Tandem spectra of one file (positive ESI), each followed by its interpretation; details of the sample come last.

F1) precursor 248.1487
(230.1386 999) (C11H20NO4+ (H2O lost))
(98.0964 202) (C6H12N+ (C5H10O5 lost))
(86.0965 183) (C5H12N+ (C6H10O5 lost))
(70.0654 62) (C4H8N+ (C7H14O5 lost))
(84.0808 51) (C5H10N+ (C6H12O5 lost))
(248.1490 45) (C11H22NO5+ precursor)
What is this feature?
Likely formula C11H21NO5 ([M+H]+, ion C11H22NO5+). Elutes at 2.1 min.
Structure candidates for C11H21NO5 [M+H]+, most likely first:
  OCC1OC(O)(CN2CCCCC2)C(O)C1O (0.12)
  2-(hydroxymethyl)-6-piperidin-1-yloxane-3,4,5-triol, OCC1OC(N2CCCCC2)C(O)C(O)C1O (0.05)
  none of these (0.83)

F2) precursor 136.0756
(91.0542 999) (C7H7+ (CH3NO lost))
(119.0491 477) (C8H7O+ (NH3 lost))
(136.0756 463) (C8H10NO+ precursor)
Annotation?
Composition C8H10NO+; not identified further. Possibly formed in the source. Elutes at 2.1 min.

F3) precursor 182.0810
(136.0757 999) (C8H10NO+ (CH2O2 lost))
(123.0440 445) (C7H7O2+ (C2H5NO lost))
(119.0492 347) (C8H7O+ (CH5NO2 lost))
(165.0547 293) (C9H9O3+ (NH3 lost))
(91.0542 195) (C7H7+ (C2H5NO3 lost))
(147.0440 179) (C9H7O2+ (H2O + NH3 lost))
(95.0492 86) (C6H7O+ (C3H5NO2 lost))
(182.0809 65) (C9H12NO3+ precursor)
(86.0601 58)
(97.0284 42)
Identity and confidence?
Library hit: Tyrosine; C9H11NO3; [M+H]+; NC(Cc1ccc(O)cc1)C(=O)O. (Carboxylic acids and derivatives). Elutes at 2.3 min.

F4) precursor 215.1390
(116.0706 999) (C5H10NO2+ (C5H9NO lost))
(72.0810 534) (C4H10N+ valine immonium)
(70.0654 233) (C4H8N+ pyrrolinium (proline/pyrrolidine immonium))
(215.1388 96) (C10H19N2O3+ precursor)
Annotation?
Valylproline, C10H18N2O3, [M+H]+, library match (level 2). SMILES CC(C)C(N)C(=O)N1CCCC1C(=O)O Regioisomers cannot be ruled out by MS2. Compound class: Carboxylic acids and derivatives. Elutes at 2.3 min.

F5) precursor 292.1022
(130.0499 999) (C5H8NO3+ (C6H10O5 lost))
(126.0550 372) (C6H8NO2+ (C5H10O6 lost))
(84.0445 350) (C4H6NO+)
(172.0605 340) (C7H10NO4+ (C4H8O4 lost))
(97.0285 244) (C5H5O2+ (C6H13NO6 lost))
(98.0601 115) (C5H8NO+ (C6H10O7 lost))
(85.0286 75) (C4H5O2+)
(238.0711 70) (C11H12NO5+ (3 H2O lost))
(193.0020 65)
(84.0810 65) (C5H10N+)
(174.9914 63)
(175.9949 56)
(196.0608 51) (C9H10NO4+ (C2H8O4 lost))
(194.0059 51)
(226.0716 48) (C10H12NO5+ (CH6O3 lost))
(70.0654 46) (C4H8N+)
(248.0160 45)
(256.0812 44) (C11H14NO6+ (2 H2O lost))
(142.0498 43) (C6H8NO3+ (C5H10O5 lost))
Annotation?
Composition C11H18NO8+; not identified further. Elutes at 2.5 min.

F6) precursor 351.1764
(267.1337 999) (C13H19N2O4+ (CH8O4 lost))
(84.0810 470) (C5H10N+)
(86.0966 456) (C5H12N+)
(129.1023 417) (C6H13N2O+)
(164.1072 376) (C10H14NO+ (C4H13NO7 lost))
(315.1545 299) (C14H23N2O6+ (2 H2O lost))
(154.0500 227) (C7H8NO3+ (C7H19NO5 lost))
(297.1441 209) (C14H21N2O5+ (3 H2O lost))
(230.1389 191) (C11H20NO4+ (C3H7NO4 lost))
(333.1652 168) (C14H25N2O7+ (H2O lost))
(96.0444 156) (C5H6NO+)
(189.1232 126) (C8H17N2O3+ (C6H10O5 lost))
(212.1283 103) (C11H18NO3+ (C3H9NO5 lost))
(120.0809 68) (C8H10N+)
(202.0712 58) (C8H12NO5+ (C6H15NO3 lost))
(97.0286 57) (C5H5O2+)
(84.0446 54) (C4H6NO+)
(70.0655 48) (C4H8N+)
(108.0445 47) (C6H6NO+)
(81.0338 45) (C5H5O+)
(186.1245 42)
Which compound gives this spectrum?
Likely formula C14H26N2O8 ([M+H]+, ion C14H27N2O8+). Class: Carboxylic acids and derivatives. Elutes at 2.5 min.
Structure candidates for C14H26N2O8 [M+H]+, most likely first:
  CC(C)CC(NCC(=O)C(O)C(O)C(O)CO)C(=O)NCC(=O)O (in silico) (0.10)
  CC(C)CC(NC(C=O)C(O)C(O)C(O)CO)C(=O)NCC(=O)O (in silico) (0.03)
  none of these (0.87)

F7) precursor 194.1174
(194.1176 999) (C11H16NO2+ precursor)
(135.0441 962) (C8H7O2+ (C3H9N lost))
(107.0491 124) (C7H7O+ (C4H9NO lost))
(148.0757 64) (C9H10NO+ (C2H6O lost))
(84.0809 44) (C5H10N+ (C6H6O2 lost))
Annotation?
Composition C11H16NO2+; not identified further. Elutes at 2.5 min.

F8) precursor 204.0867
(204.0860 999) (C8H14NO5+ precursor)
(126.0550 615) (C6H8NO2+ (C2H6O3 lost))
(158.0798 556)
(97.0285 503) (C5H5O2+ (C3H9NO3 lost))
(84.0445 480) (C4H6NO+ (C4H8O4 lost))
(114.0551 470) (C5H8NO2+ (C3H6O3 lost))
(158.1177 352)
(96.0444 299) (C5H6NO+ (C3H8O4 lost))
(85.0285 194) (C4H5O2+ (C4H9NO3 lost))
(138.0549 178) (C7H8NO2+ (CH6O3 lost))
(168.0655 161) (C8H10NO3+ (2 H2O lost))
(86.0965 147) (C5H12N+ (C3H2O5 lost))
(186.0764 139) (C8H12NO4+ (H2O lost))
(98.0601 131) (C5H8NO+ (C3H6O4 lost))
(131.0685 131)
(176.0301 126)
(110.0602 120) (C6H8NO+ (C2H6O4 lost))
(158.0604 117)
(144.0654 113) (C6H10NO3+ (C2H4O2 lost))
(84.0808 108) (C5H10N+ (C3H4O5 lost))
(181.0111 97)
(87.0998 87)
(70.0653 81) (C4H8N+ (C4H6O5 lost))
(130.0651 77)
(132.1019 72) (C6H14NO2+ (C2O3 lost))
(156.0652 71) (C7H10NO3+ (CH4O2 lost))
(145.0493 68) (C6H9O4+ (C2H5NO lost))
(133.1053 67)
Which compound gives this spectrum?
Composition C8H14NO5+; not identified further. Elutes at 2.5 min.
Structure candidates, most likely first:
  CC1=NC2C(O1)OC(CO)C(O)C2O as [M+H]+ (0.20)
  N-acetylglucosamine, CC(=O)NC1C(O)OC(CO)C(O)C1O as [M+H-H2O]+ (0.05)
  none of these (0.75)

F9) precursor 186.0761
(114.0550 999) (C5H8NO2+ (C3H4O2 lost))
(70.0654 809) (C4H8N+ (C4H4O4 lost))
(85.0285 648) (C4H5O2+ (C4H7NO2 lost))
(71.0688 353)
(126.0550 339) (C6H8NO2+ (C2H4O2 lost))
(186.0763 338) (C8H12NO4+ precursor)
(84.0445 229) (C4H6NO+ (C4H6O3 lost))
(158.1011 178)
(84.0809 164) (C5H10N+ (C3H2O4 lost))
(129.1023 162)
(86.0601 157) (C4H8NO+ (C4H4O3 lost))
(157.0973 122)
(86.0965 120) (C5H12N+ (C3O4 lost))
(139.0865 117)
(98.0601 107) (C5H8NO+ (C3H4O3 lost))
(144.0658 90) (C6H10NO3+ (C2H2O lost))
(110.0715 77)
(140.0901 71)
(120.0810 67)
(168.0849 65)
(140.1066 58)
(115.0589 54)
(87.0633 53)
(96.0444 50) (C5H6NO+ (C3H6O3 lost))
(168.0656 48) (C8H10NO3+ (H2O lost))
(140.0709 48) (C7H10NO2+ (CH2O2 lost))
(127.0391 44) (C6H7O3+ (C2H5NO lost))
(113.0475 43)
What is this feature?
Composition C8H12NO4+; not identified further. Elutes at 2.5 min.

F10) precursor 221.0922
(175.0867 999) (C10H11N2O+ (CH2O2 lost))
(158.0602 672) (C10H8NO+ (CH5NO2 lost))
(130.0652 431) (C9H8N+ (C2H5NO3 lost))
(157.0762 265) (C10H9N2+ (CH2O2 + H2O lost))
(132.0444 220) (C8H6NO+ (C3H7NO2 lost))
(221.0925 216) (C11H13N2O3+ precursor)
(203.0815 106) (C11H11N2O2+ (H2O lost))
(136.0758 81) (C8H10NO+ (C3H3NO2 lost))
(204.0653 43) (C11H10NO3+ (NH3 lost))
Identity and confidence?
Likely formula C11H12N2O3 ([M+H]+, ion C11H13N2O3+). Class: Indoles and derivatives. Elutes at 2.8 min.
Structure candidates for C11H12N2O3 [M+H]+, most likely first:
  Oxindolylalanine, NC(CC1C(=O)Nc2ccccc21)C(=O)O (0.38)
  O=C(O)C1CC2c3ccccc3NOC2N1 (0.04)
  2-(3-amino-2-oxo-3,4-dihydro-1H-quinolin-4-yl)acetic acid, NC1C(=O)Nc2ccccc2C1CC(=O)O (0.04)
  O=C(O)C1CC2(O)c3ccccc3NC2N1 (0.03)
  none of these (0.51)

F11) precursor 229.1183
(70.0654 999) (C4H8N+ (C6H9NO4 lost))
(116.0706 828) (C5H10NO2+ (C5H7NO2 lost))
(86.0965 571) (C5H12N+ (C5H5NO4 lost))
(166.0863 245) (C9H12NO2+ (CH5NO2 lost))
(141.1022 219) (C7H13N2O+ (C3H4O3 lost))
(110.0237 176) (C5H4NO2+ (C5H13NO2 lost))
(98.0237 101) (C4H4NO2+ (C6H13NO2 lost))
(113.1073 83) (C6H13N2+ (C4H4O4 lost))
(212.0918 70) (C10H14NO4+ (NH3 lost))
(124.0394 69) (C6H6NO2+ (C4H11NO2 lost))
(85.0397 68) (C3H5N2O+ (C7H12O3 lost))
(187.1077 48) (C8H15N2O3+ (C2H2O lost))
Best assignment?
Composition C10H17N2O4+; not identified further. Class: Carboxylic acids and derivatives. Elutes at 2.8 min.

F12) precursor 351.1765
(267.1337 999) (C13H19N2O4+ (CH8O4 lost))
(84.0809 692) (C5H10N+)
(86.0965 351) (C5H12N+)
(164.1070 341) (C10H14NO+ (C4H13NO7 lost))
(129.1022 307) (C6H13N2O+)
(315.1543 265) (C14H23N2O6+ (2 H2O lost))
(154.0499 198) (C7H8NO3+ (C7H19NO5 lost))
(297.1440 172) (C14H21N2O5+ (3 H2O lost))
(189.1233 128) (C8H17N2O3+ (C6H10O5 lost))
(230.1383 118) (C11H20NO4+ (C3H7NO4 lost))
(333.1642 106)
(81.0337 95) (C5H5O+)
(212.1280 84) (C11H18NO3+ (C3H9NO5 lost))
(108.0444 59) (C6H6NO+)
(120.0807 57) (C8H10N+)
(96.0444 55) (C5H6NO+)
(97.0285 50) (C5H5O2+)
(70.0655 48) (C4H8N+)
(135.0805 45) (C9H11O+)
(202.0706 43) (C8H12NO5+ (C6H15NO3 lost))
(194.1178 42) (C11H16NO2+ (C3H11NO6 lost))
(112.0390 40) (C5H6NO2+)
What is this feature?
Likely formula C14H26N2O8 ([M+H]+, ion C14H27N2O8+). Class: Carboxylic acids and derivatives. Elutes at 2.9 min.
Structure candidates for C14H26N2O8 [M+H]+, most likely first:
  CC(C)CC(NCC(=O)C(O)C(O)C(O)CO)C(=O)NCC(=O)O (in silico) (0.10)
  CC(C)CC(NC(C=O)C(O)C(O)C(O)CO)C(=O)NCC(=O)O (in silico) (0.03)
  none of these (0.87)

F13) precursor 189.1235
(86.0965 999) (C5H12N+ (C3H5NO3 lost))
(143.1176 371) (C7H15N2O+ (CH2O2 lost))
(132.1019 309) (C6H14NO2+ (C2H3NO lost))
(75.0555 125) (C2H7N2O+ (C6H10O2 lost))
(86.0602 63) (C4H8NO+ (C4H9NO2 lost))
Best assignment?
Likely formula C8H16N2O3 ([M+H]+, ion C8H17N2O3+). Class: Carboxylic acids and derivatives. Elutes at 2.9 min.
Structure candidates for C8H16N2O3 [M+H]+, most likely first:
  Gly-Ile, CCC(C)C(NC(=O)CN)C(=O)O (0.15)
  Gly-Leu, CC(C)CC(NC(=O)CN)C(=O)O (0.12)
  none of these (0.73)

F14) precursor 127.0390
(127.0390 999) (C6H7O3+ precursor)
(109.0285 463) (C6H5O2+ (H2O lost))
(81.0337 359) (C5H5O+ (CH2O2 lost))
(99.0441 250) (C5H7O2+ (CO lost))
(71.0495 149) (C4H7O+ (C2O2 lost))
(110.0237 89)
(85.0286 34) (C4H5O2+ (C2H2O lost))
(82.0653 28)
(83.0129 28) (C4H3O2+ (C2H4O lost))
(84.0446 27)
(97.0285 22)
(109.0758 20)
Annotation?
Level 3: related to the [M+H]+ ion of a known compound, Cc1cc(O)c(C)o1, with +O -H2 (+13.9793 Da). So [M+H]+ of C6H6O3. The formula is firmer than the structure. Elutes at 2.9 min.

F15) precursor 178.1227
(178.1227 999) (C11H16NO+ precursor)
(119.0492 782) (C8H7O+ (C3H9N lost))
(91.0543 399) (C7H7+ (C4H9NO lost))
(132.0656 110)
(172.9422 92)
(150.0551 87)
(102.0551 75)
(88.0394 35)
Annotation?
Composition C11H16NO+; not identified further. Elutes at 2.9 min.
Structure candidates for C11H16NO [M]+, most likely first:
  [(E)-2-(4-hydroxyphenyl)ethenyl]-trimethylazanium, C[N+](C)(C)C=Cc1ccc(O)cc1 (0.12)
  trimethyl(phenacyl)azanium, C[N+](C)(C)CC(=O)c1ccccc1 (0.10)
  trimethyl-(4-methylbenzoyl)azanium, Cc1ccc(C(=O)[N+](C)(C)C)cc1 (0.06)
  (2-formylphenyl)methyl-trimethylazanium, C[N+](C)(C)Cc1ccccc1C=O (0.05)
  none of these (0.67)

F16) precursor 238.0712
(109.0285 999) (C6H5O2+ (C5H7NO3 lost))
(238.0711 969) (C11H12NO5+ precursor)
(192.0657 916) (C10H10NO3+ (CH2O2 lost))
(164.0707 684) (C9H10NO2+ (C2H2O3 lost))
(154.0499 617) (C7H8NO3+ (C4H4O2 lost))
(86.0601 604) (C4H8NO+ (C7H4O4 lost))
(84.0445 331) (C4H6NO+ (C7H6O4 lost))
(81.0337 290) (C5H5O+ (C6H7NO4 lost))
(97.0285 201) (C5H5O2+ (C6H7NO3 lost))
(147.0442 181) (C9H7O2+ (C2H5NO3 lost))
(126.0549 152) (C6H8NO2+ (C5H4O3 lost))
(108.0443 118) (C6H6NO+ (C5H6O4 lost))
(136.0758 116) (C8H10NO+ (C3H2O4 lost))
(114.0550 115) (C5H8NO2+ (C6H4O3 lost))
(160.0757 111) (C10H10NO+ (CH2O4 lost))
(117.0547 109) (C5H9O3+ (C6H3NO2 lost))
(146.0603 103) (C9H8NO+ (C2H4O4 lost))
(123.0441 83) (C7H7O2+ (C4H5NO3 lost))
(174.0549 82) (C10H8NO2+ (CH2O2 + H2O lost))
(210.0763 82) (C10H12NO4+ (CO lost))
(142.0499 81) (C6H8NO3+ (C5H4O2 lost))
(72.0811 80)
(130.0498 71) (C5H8NO3+ (C6H4O2 lost))
(84.0810 64)
(119.0494 64) (C8H7O+ (C3H5NO4 lost))
(192.0857 60)
(118.0653 59) (C8H8N+ (C3H4O5 lost))
(174.0765 58)
What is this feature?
Composition C11H12NO5+; not identified further. Class: Carboxylic acids and derivatives. Elutes at 3.0 min.

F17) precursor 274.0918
(130.0499 999) (C5H8NO3+ (C6H8O4 lost))
(97.0285 892) (C5H5O2+ (C6H11NO5 lost))
(238.0711 516) (C11H12NO5+ (2 H2O lost))
(84.0445 377) (C4H6NO+ (C7H10O6 lost))
(192.0655 207) (C10H10NO3+ (CH6O4 lost))
(256.0816 200) (C11H14NO6+ (H2O lost))
(142.0500 194) (C6H8NO3+ (C5H8O4 lost))
(109.0285 169) (C6H5O2+ (C5H11NO5 lost))
(114.0550 167) (C5H8NO2+ (C6H8O5 lost))
(226.0711 161) (C10H12NO5+ (CH4O2 lost))
(164.0708 145) (C9H10NO2+ (C2H6O5 lost))
(154.0500 121) (C7H8NO3+ (C4H8O4 lost))
(127.0390 82) (C6H7O3+ (C5H9NO4 lost))
(274.0918 81) (C11H16NO7+ precursor)
(81.0337 48) (C5H5O+ (C6H11NO6 lost))
Identity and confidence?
Composition C11H16NO7+; not identified further. Class: Carboxylic acids and derivatives. Elutes at 3.1 min.
Structure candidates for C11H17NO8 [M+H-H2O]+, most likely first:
  N-Fructosyl pyroglutamate, O=C(O)C1CCC(=O)N1CC1(O)OC(CO)C(O)C1O (0.12)
  O=C(O)C1CCC(=O)N1CC1(O)OCC(O)C(O)C1O (0.07)
  O=C(CN1C(=O)CCC1C(=O)O)C(O)C(O)C(O)CO (0.04)
  none of these (0.77)

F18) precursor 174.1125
(128.1070 999) (C7H14NO+ (CH2O2 lost))
(128.0707 300) (C6H10NO2+ (C2H6O lost))
(100.1121 110) (C6H14N+ (C2H2O3 lost))
(174.1127 79) (C8H16NO3+ precursor)
(82.0653 78) (C5H8N+ (C3H8O3 lost))
(72.0447 76) (C3H6NO+ (C5H10O2 lost))
(86.0966 63) (C5H12N+ (C3H4O3 lost))
(84.0446 60) (C4H6NO+ (C4H10O2 lost))
(86.0602 55) (C4H8NO+ (C4H8O2 lost))
(118.0499 43) (C4H8NO3+ (C4H8 lost))
Which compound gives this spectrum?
Composition C8H16NO3+; not identified further. Class: Carboxylic acids and derivatives. Elutes at 3.2 min.
Structure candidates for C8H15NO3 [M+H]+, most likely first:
  CC(C)CC(NCC=O)C(=O)O (in silico) (0.14)
  none of these (0.86)

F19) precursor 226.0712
(130.0500 999) (C5H8NO3+ (C5H4O2 lost))
(97.0285 642) (C5H5O2+ (C5H7NO3 lost))
(84.0446 602) (C4H6NO+ (C6H6O4 lost))
(128.9871 52)
Identity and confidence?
Composition C10H12NO5+; not identified further. Class: Carboxylic acids and derivatives. Possibly an in-source product of F17. Elutes at 3.2 min.

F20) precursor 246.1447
(166.0864 999) (C9H12NO2+ (CH8N2O2 lost))
(212.0920 818)
(141.1023 806) (C7H13N2O+ (C3H7NO3 lost))
(87.0554 632) (C3H7N2O+ (C7H13NO3 lost))
(86.0966 627) (C5H12N+ (C5H8N2O4 lost))
(187.1079 548) (C8H15N2O3+ (C2H5NO lost))
(110.0237 483) (C5H4NO2+ (C5H16N2O2 lost))
(229.1185 326) (C10H17N2O4+ (NH3 lost))
(113.1073 286) (C6H13N2+ (C4H7NO4 lost))
(200.1395 242) (C9H18N3O2+ (CH2O2 lost))
(132.1020 192) (C6H14NO2+ (C4H6N2O2 lost))
(143.1180 180) (C7H15N2O+ (C3H5NO3 lost))
(98.0238 162) (C4H4NO2+ (C6H16N2O2 lost))
(183.1131 132) (C9H15N2O2+ (CH5NO2 lost))
(85.0398 125) (C3H5N2O+ (C7H15NO3 lost))
(124.0394 116) (C6H6NO2+ (C4H14N2O2 lost))
(155.1179 112) (C8H15N2O+ (C2H5NO3 lost))
(70.0291 94) (C3H4NO+ (C7H16N2O3 lost))
(211.1078 81) (C10H15N2O3+ (H2O + NH3 lost))
(169.0974 72) (C8H13N2O2+ (C2H7NO2 lost))
(84.0809 70) (C5H10N+ (C5H10N2O4 lost))
(138.0914 43) (C8H12NO+ (C2H8N2O3 lost))
What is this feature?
Likely formula C10H19N3O4 ([M+H]+, ion C10H20N3O4+). Class: Carboxylic acids and derivatives. Elutes at 3.2 min.
Structure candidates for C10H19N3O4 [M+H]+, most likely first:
  Asparaginyl-Isoleucine, CCC(C)C(NC(=O)C(N)CC(N)=O)C(=O)O (0.18)
  Asn-Leu, CC(C)CC(NC(=O)C(N)CC(N)=O)C(=O)O (0.04)
  none of these (0.78)

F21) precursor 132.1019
(86.0966 999) (C5H12N+ (CH2O2 lost))
(86.0602 137) (C4H8NO+ (C2H6O lost))
(84.0446 104) (C4H6NO+ (C2H8O lost))
(86.0485 55)
(90.0551 51) (C3H8NO2+ (C3H6 lost))
What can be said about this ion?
Likely formula C6H13NO2 ([M+H]+, ion C6H14NO2+). Class: Carboxylic acids and derivatives. Elutes at 3.2 min.
Structure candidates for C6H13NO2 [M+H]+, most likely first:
  Leucine, CC(C)CC(N)C(=O)O (0.24)
  Isoleucine, CCC(C)C(N)C(=O)O (0.06)
  none of these (0.70)

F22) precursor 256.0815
(97.0285 999) (C5H5O2+ (C6H9NO4 lost))
(130.0500 115) (C5H8NO3+ (C6H6O3 lost))
(114.0551 109) (C5H8NO2+ (C6H6O4 lost))
(142.0500 104) (C6H8NO3+ (C5H6O3 lost))
(84.0445 97) (C4H6NO+ (C7H8O5 lost))
(238.0712 94) (C11H12NO5+ (H2O lost))
(256.0811 67) (C11H14NO6+ precursor)
(192.0657 65) (C10H10NO3+ (CH2O2 + H2O lost))
(226.0712 57) (C10H12NO5+ (CH2O lost))
(127.0391 51) (C6H7O3+ (C5H7NO3 lost))
(109.0285 48) (C6H5O2+ (C5H9NO4 lost))
Identity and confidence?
Composition C11H14NO6+; not identified further. Class: Carboxylic acids and derivatives. Elutes at 3.3 min.

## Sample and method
Mass spectrometer: Q Exactive
Run type: blank
Method: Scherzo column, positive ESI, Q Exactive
Dataset: Tomato Endophyte Positive Mode
